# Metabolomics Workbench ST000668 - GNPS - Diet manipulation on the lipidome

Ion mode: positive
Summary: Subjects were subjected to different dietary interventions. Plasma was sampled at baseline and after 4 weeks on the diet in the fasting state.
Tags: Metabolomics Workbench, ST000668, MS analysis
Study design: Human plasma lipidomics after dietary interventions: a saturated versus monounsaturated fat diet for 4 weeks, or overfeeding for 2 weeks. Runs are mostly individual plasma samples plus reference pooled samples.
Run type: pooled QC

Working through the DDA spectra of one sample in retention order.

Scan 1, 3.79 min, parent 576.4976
strong (>30%): 312.3253 [C20H42NO+] 559.4686 [C36H63O4+] 576.4957 [precursor] 279.2312 [C18H31O2+]
medium (5-30%): 531.2732 256.2636 [C16H34NO+] 119.0848 [C9H11+] 541.4583 [C36H61O3+] 312.3614 [C21H46N+] 261.1144
Interpretation: The ion is C36H66NO4+. (p = 1.00)

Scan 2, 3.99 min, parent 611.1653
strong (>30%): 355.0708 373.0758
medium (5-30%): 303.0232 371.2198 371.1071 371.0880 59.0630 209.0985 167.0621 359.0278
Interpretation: Unknown.

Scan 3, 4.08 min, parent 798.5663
strong (>30%): 780.5532 [C44H79NO8P+] 798.5643 [precursor] 391.2844 [C24H39O4+]
medium (5-30%): 184.0728 [C5H15NO4P+] 656.2239 149.0226 [C8H5O3+]
weak (<5%): 279.1584 167.0334 449.3365
Interpretation: Ion C44H81NO9P+, likely [M+H]+ of C44H80NO9P; structure open. (p = 0.91)

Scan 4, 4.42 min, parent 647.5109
strong (>30%): 647.5106 [precursor] 184.0728 [C5H15NO4P+]
medium (5-30%): 326.3409 [C21H44NO+]
weak (<5%): 629.4970 124.9996 645.4418
Interpretation: sphingomyelin; SM 30:1;O2; C35H71N2O6P; [M+H]+. Only the total of carbons and double bonds is known.

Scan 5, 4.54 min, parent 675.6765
strong (>30%): 338.3408 [C22H44NO+] 675.6728 [precursor]
medium (5-30%): 321.3153 [C22H41O+] 303.3044 [C22H39+]
weak (<5%): 360.3233 337.2649
Interpretation: The ion is C44H87N2O2+. Class: Fatty Acyls. (p = 0.98)

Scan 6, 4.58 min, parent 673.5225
strong (>30%): 673.5285 [precursor] 184.0733 [C5H15NO4P+] 621.3110
medium (5-30%): 509.1859 638.3357
weak (<5%): 565.2476 453.1247 335.1776 279.1141 655.5197
Interpretation: Fragments are those of a sphingomyelin. Mass fits SM 32:2;O2, C37H73N2O6P, as [M+H]+. Only the total of carbons and double bonds is known.

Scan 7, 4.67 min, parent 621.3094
strong (>30%): 621.3104 [precursor]
medium (5-30%): 509.1857 [C25H35O7P2+] 565.2487 [C29H43O7P2+] 417.1599 [C19H31O6P2+] 453.1230 [C21H27O7P2+]
weak (<5%): 335.1773 279.1151 223.0516 [C11H12O3P+] 271.2059 [C19H27O+] 433.1544 [C19H31O7P2+]
Interpretation: Ion C33H51O7P2+, likely [M+H]+ of C33H50O7P2; structure open. Class: Benzene and substituted derivatives. (p = 0.91).
Ranked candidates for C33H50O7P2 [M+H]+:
CC(C)(C)c1ccc(OP2OCC3(CO2)COP(=O)(Oc2ccc(C(C)(C)C)cc2C(C)(C)C)OC3)c(C(C)(C)C)c1: 30%
CC(C)(C)c1ccc(OP2(=O)OCC3(CO2)COP(=O)(c2ccc(C(C)(C)C)cc2C(C)(C)C)OC3)c(C(C)(C)C)c1 (in silico): 4%
not listed: 66%

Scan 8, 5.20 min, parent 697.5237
strong (>30%): 697.5236 [precursor]
medium (5-30%): 638.4506 [C34H66NNaO6P+] 514.4589
weak (<5%): 592.4686 501.3901 352.3567 146.9807
Interpretation: Lipid SM 32:1;O2 (C37H75N2O6P, [M+Na]+); chains and positions are not fixed. (p = 0.95)

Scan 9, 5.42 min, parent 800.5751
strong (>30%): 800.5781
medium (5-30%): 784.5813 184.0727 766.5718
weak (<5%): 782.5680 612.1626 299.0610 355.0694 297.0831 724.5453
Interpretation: No confident match or formula.

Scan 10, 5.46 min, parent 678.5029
strong (>30%): 653.4401 621.3439 678.5060 [precursor] 184.0730 [C5H15NO4P+] 670.4652 431.3512 489.4051 [C28H58O4P+]
medium (5-30%): 518.4551 [C33H60NO3+] 453.3315 [C23H50O6P+] 519.3599
Interpretation: Lipid: PC 28:0 (C36H72NO8P, [M+H]+). Only the total of carbons and double bonds is known.

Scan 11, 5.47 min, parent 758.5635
strong (>30%): 758.5654 [precursor] 711.4918 678.5051 [C36H73NO8P+] 184.0724 [C5H15NO4P+] 653.4385 621.3423
medium (5-30%): 670.4684 678.5554 [C41H77NO4P+] 431.3503 [C28H47O3+] 489.4043 [C28H58O4P+]
Interpretation: [M+H]+ of PC 34:2, C42H80NO8P (rule-based lipid annotation). Only the total of carbons and double bonds is known.

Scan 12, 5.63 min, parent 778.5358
strong (>30%): 778.5356 [precursor] 776.2289 355.0697 184.0728 [C5H15NO4P+] 371.1012
medium (5-30%): 373.0986 743.1929 357.0675 299.0613 447.1176
Interpretation: Fragments are those of a phosphatidylcholine. Mass fits PC 36:6, C44H76NO8P, as [M+H]+. Sum composition; the individual chains are not resolved.

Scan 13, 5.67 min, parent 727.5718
strong (>30%): 727.5731 [precursor] 184.0732 [C5H15NO4P+]
medium (5-30%): 711.5404 [C40H76N2O6P+] 701.5579 [C39H78N2O6P+] 721.5798 704.5201 652.4637
weak (<5%): 528.4725 704.5777 124.9989
Interpretation: Lipid: SM 36:3;O2 (C41H79N2O6P, [M+H]+).

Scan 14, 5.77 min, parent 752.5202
strong (>30%): 752.5180 [precursor]
medium (5-30%): 693.4437 [C37H67NaO8P+] 569.4512
weak (<5%): 547.4677 [C33H64NaO4+] 146.9807 [C2H5NaO4P+] 750.1081
Interpretation: Ion C40H76NNaO8P+, likely [M+Na]+ of C40H76NO8P; structure open. Class: Glycerophospholipids. (p = 0.98)

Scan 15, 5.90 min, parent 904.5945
strong (>30%): 627.5328 [C41H71O4+]
medium (5-30%): 884.6039 904.5857 [precursor] 887.5608 [C47H84O13P+] 603.5311 [C39H71O4+] 844.6093 862.6197
weak (<5%): 341.3034 [C21H41O3+] 806.5630 520.5046
Interpretation: Ion C47H87NO13P+, likely [M+NH4]+ of C47H83O13P; structure open. (p = 0.96)

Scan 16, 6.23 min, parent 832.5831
strong (>30%): 832.5830 [precursor]
medium (5-30%): 184.0728 [C5H15NO4P+] 794.5670 [C45H81NO8P+] 804.5477 [C46H79NO8P+]
weak (<5%): 717.5876 580.5344 769.5549 807.5679 803.5936 806.5659 [C46H81NO8P+]
Interpretation: Level 3: PC 40:7 | C48H82NO8P | [M+H]+.

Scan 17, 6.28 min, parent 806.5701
strong (>30%): 806.5630 [precursor] 184.0726 [C5H15NO4P+]
medium (5-30%): 803.9836
weak (<5%): 124.9995 [C2H6O4P+] 184.9594 185.0650 496.3379 [C24H51NO7P+] 185.1666 184.8634 184.8497
Interpretation: Lipid: PC 38:6 (C46H80NO8P, [M+H]+). Only the total of carbons and double bonds is known.

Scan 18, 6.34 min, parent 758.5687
strong (>30%): 758.5618 [precursor] 184.0722 [C5H15NO4P+]
medium (5-30%): 756.1407
weak (<5%): 184.8575 124.9994 [C2H6O4P+] 184.9581 496.3369 [C24H51NO7P+] 185.0632 185.1658 86.0974
Interpretation: PC 34:2, C42H80NO8P, [M+H]+; phosphatidylcholine by its class-specific fragments. Sum composition; the individual chains are not resolved.

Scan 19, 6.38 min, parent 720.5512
strong (>30%): 720.5510 [precursor] 184.0723 [C5H15NO4P+] 575.5004 [C37H67O4+]
medium (5-30%): 716.5229
weak (<5%): 185.0750 186.0764 716.5581 124.9996 717.5649 702.5840
Interpretation: Lipid: PC 31:0 (C39H78NO8P, [M+H]+).

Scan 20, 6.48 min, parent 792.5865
strong (>30%): 792.5851 [precursor] 184.0722 [C5H15NO4P+]
medium (5-30%): 765.5308 758.5631 624.5027 759.5692 580.5342 784.5789 783.5684
weak (<5%): 782.5648
Interpretation: [M+H]+ of PC O-38:6, C46H82NO7P (rule-based lipid annotation).

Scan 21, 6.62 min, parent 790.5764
strong (>30%): 790.5720 [precursor] 782.5662
medium (5-30%): 184.0725 [C5H15NO4P+]
weak (<5%): 649.5164 605.5475 788.0390 781.5467 550.3267 758.5676 478.3253
Interpretation: Lipid: PC O-38:7 (C46H80NO7P, [M+H]+).

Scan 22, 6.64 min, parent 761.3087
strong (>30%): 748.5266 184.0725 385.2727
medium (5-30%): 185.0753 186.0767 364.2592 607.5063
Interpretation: No confident match or formula.

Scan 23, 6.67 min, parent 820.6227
strong (>30%): 796.5809 184.0723 [C5H15NO4P+]
weak (<5%): 803.5896 784.5885 803.5549 806.5607 807.5659
Interpretation: Lipid: PC O-40:6 (C48H86NO7P, [M+H]+).

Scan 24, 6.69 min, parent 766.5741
strong (>30%): 766.5678 [precursor] 184.0724 [C5H15NO4P+]
medium (5-30%): 625.5165
weak (<5%): 758.5646 764.1125 526.3279 480.3419 124.9989
Interpretation: Lipid: PC O-36:5 (C44H80NO7P, [M+H]+).

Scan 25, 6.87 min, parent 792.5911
strong (>30%): 792.5859 [precursor]
medium (5-30%): 184.0729 [C5H15NO4P+] 787.5975 651.5328
weak (<5%): 768.5875 790.0524 734.5667
Interpretation: Lipid: PC O-38:6 (C46H82NO7P, [M+H]+).

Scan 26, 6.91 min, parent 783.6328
strong (>30%): 184.0730 [C5H15NO4P+] 763.5922
medium (5-30%): 724.4941 600.5012
weak (<5%): 779.5706 185.0757 578.5195 781.1133 765.6226 760.5829
Interpretation: Level 3: SM 40:3;O2 | C45H87N2O6P | [M+H]+.

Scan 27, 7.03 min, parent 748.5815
strong (>30%): 748.5811 [precursor] 184.0719 [C5H15NO4P+]
medium (5-30%): 445.3630 429.3701
weak (<5%): 307.2982 [C21H39O+] 165.0894 427.3539 417.3695 289.2867 185.0736
Interpretation: [M+H]+ of PC 33:0, C41H82NO8P (rule-based lipid annotation).

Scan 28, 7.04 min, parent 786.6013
strong (>30%): 786.5920 [precursor] 184.0719 [C5H15NO4P+]
medium (5-30%): 784.0795
weak (<5%): 124.9995 [C2H6O4P+] 524.3675 [C26H55NO7P+] 184.9584 185.0641 185.1661 184.8616 86.0973
Interpretation: PC 36:2, C44H84NO8P, [M+H]+; phosphatidylcholine by its class-specific fragments. Only the total of carbons and double bonds is known.

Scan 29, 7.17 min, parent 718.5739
strong (>30%): 718.5724 [precursor]
medium (5-30%): 184.0726 [C5H15NO4P+] 264.2678 [C18H34N+]
weak (<5%): 534.5201 282.2786 [C18H36NO+] 252.2674 [C17H34N+] 577.5164 516.5118 716.2765 478.3269
Interpretation: ether phosphatidylcholine; PC O-32:1; C40H80NO7P; [M+H]+. Sum composition; the individual chains are not resolved.

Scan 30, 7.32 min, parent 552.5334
strong (>30%): 534.5218 [C35H68NO2+] 264.2679 [C18H34N+]
medium (5-30%): 552.5331 [precursor] 282.2784 [C18H36NO+] 516.5127 [C35H66NO+] 252.2679 [C17H34N+]
weak (<5%): 504.5119 270.2781
Interpretation: Cer 18:1;O2/17:0, C35H69NO3, [M+H]+; ceramide by its class-specific fragments.

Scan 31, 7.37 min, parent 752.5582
strong (>30%): 752.5535 [precursor] 361.2726 [C23H37O3+] 746.6026
medium (5-30%): 392.2914 [C20H43NO4P+] 611.5367 [C41H71O3+] 184.0734 [C5H15NO4P+]
weak (<5%): 484.2798 [C25H43NO6P+] 307.2976 734.5420 294.3140
Interpretation: The ion is C43H79NO7P+. (p = 0.99)

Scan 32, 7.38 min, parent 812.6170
strong (>30%): 812.6111 [precursor] 184.0722 [C5H15NO4P+]
medium (5-30%): 800.6096
weak (<5%): 810.0131 796.6145 185.0736 184.9594 124.9992 [C2H6O4P+] 524.3684 86.0972
Interpretation: Lipid: PC 38:3 (C46H86NO8P, [M+H]+).

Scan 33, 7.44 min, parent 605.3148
strong (>30%): 605.3107 [precursor] 279.1134 [C15H20O3P+]
medium (5-30%): 335.1762 [C19H28O3P+] 271.2047 [C19H27O+] 223.0509 [C11H12O3P+] 549.2501
weak (<5%): 297.1237 215.1419 [C15H19O+] 493.1873 343.0847
Interpretation: Formula C33H50O6P2, ion [M+H]+. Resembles Bis (2,4-di-tert-butylphenyl) pentaerythritol diphosphite (CC(C)(C)c1ccc(OP2OCC3(CO2)COP(Oc2ccc(C(C)(C)C)cc2C(C)(C)C)OC3)c(C(C)(C)C)c1) but not peak for peak; possibly an isomer.

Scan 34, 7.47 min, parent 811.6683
strong (>30%): 811.6592 [precursor] 184.0723 [C5H15NO4P+]
medium (5-30%): 793.6536 [C47H90N2O5P+] 809.0635
weak (<5%): 184.9596 124.9991 [C2H6O4P+] 185.0696 184.8492 756.5648 185.1658
Interpretation: Level 3: SM 42:3;O2 | C47H91N2O6P | [M+H]+.

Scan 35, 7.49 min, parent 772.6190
strong (>30%): 772.6158 [precursor]
medium (5-30%): 184.0726 [C5H15NO4P+] 762.5970
weak (<5%): 631.5605 770.1433 185.0755
Interpretation: Lipid: PC O-36:2 (C44H86NO7P, [M+H]+). Only the total of carbons and double bonds is known.

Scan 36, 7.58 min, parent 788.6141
strong (>30%): 788.6117 [precursor] 184.0726 [C5H15NO4P+]
weak (<5%): 786.0884 185.0744 124.9994 524.3680 184.9598
Interpretation: PC 36:1, C44H86NO8P, [M+H]+; phosphatidylcholine by its class-specific fragments.

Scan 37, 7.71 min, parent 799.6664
strong (>30%): 799.6604 [precursor]
medium (5-30%): 184.0724 [C5H15NO4P+] 721.5024
weak (<5%): 663.4500 685.4313 580.5355 781.6526 797.1029 788.6094
Interpretation: Fragments are those of a sphingomyelin. Mass fits SM 41:2;O2, C46H91N2O6P, as [M+H]+. Sum composition; the individual chains are not resolved.

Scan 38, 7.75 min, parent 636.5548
strong (>30%): 601.5166 [C39H69O4+] 636.5536 [precursor] 339.2886 [C21H39O3+] 337.2726 [C21H37O3+]
medium (5-30%): 619.5256 [C39H71O5+] 369.3495
weak (<5%): 263.2356 265.2513
Interpretation: DG 18:1_18:2, C39H70O5, [M+NH4]+; diacylglycerol by its class-specific fragments.
